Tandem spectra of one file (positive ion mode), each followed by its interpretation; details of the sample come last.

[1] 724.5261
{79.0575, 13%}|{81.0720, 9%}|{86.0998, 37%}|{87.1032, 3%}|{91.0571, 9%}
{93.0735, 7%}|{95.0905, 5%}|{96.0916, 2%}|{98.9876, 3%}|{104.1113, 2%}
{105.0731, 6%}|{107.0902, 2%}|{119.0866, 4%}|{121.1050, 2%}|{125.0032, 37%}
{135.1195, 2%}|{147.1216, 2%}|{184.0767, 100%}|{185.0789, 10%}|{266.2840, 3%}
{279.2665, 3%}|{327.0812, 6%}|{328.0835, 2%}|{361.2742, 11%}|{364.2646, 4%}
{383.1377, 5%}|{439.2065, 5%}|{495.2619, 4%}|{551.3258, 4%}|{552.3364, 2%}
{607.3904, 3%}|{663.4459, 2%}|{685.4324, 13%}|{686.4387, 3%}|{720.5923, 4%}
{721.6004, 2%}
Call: Ion formula probably C41H75NO7P+. Elutes at 7.1 min.
Peak formulas, by exact mass: m/z 119.0866 C9H11+; m/z 361.2742 C23H37O3+

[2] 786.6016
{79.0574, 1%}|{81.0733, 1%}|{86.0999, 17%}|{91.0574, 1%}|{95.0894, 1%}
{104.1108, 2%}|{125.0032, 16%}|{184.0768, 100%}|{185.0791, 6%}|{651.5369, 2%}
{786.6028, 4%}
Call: Ion formula C44H85NO8P+; adduct and structure open. Estimated probability 1.00. Elutes at 6.1 min.

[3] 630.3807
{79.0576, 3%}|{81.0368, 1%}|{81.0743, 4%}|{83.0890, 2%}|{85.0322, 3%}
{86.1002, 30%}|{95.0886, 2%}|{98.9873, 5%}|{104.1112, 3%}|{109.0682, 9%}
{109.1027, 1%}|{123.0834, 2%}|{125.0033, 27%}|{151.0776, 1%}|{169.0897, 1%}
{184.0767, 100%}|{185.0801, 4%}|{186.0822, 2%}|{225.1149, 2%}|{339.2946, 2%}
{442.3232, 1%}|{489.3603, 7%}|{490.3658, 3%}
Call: Ion formula C30H58NNaO9P+; adduct and structure open. Another ion of the same compound would help confirm this. Estimated probability 0.93. Elutes at 3.4 min.
Peak formulas, by exact mass: m/z 489.3603 C28H50NaO5+

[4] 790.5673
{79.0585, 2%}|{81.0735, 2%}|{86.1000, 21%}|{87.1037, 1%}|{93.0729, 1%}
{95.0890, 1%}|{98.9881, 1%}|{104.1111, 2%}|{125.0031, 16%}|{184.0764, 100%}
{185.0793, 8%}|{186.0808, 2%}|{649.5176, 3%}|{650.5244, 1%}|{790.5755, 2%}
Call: [M+H]+ of PC O-38:7, C46H80NO7P. Estimated probability 0.94. Elutes at 5.5 min.

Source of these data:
Source: Mus musculus
Mass spectrometer: maXis
Material: heart tissue
Health: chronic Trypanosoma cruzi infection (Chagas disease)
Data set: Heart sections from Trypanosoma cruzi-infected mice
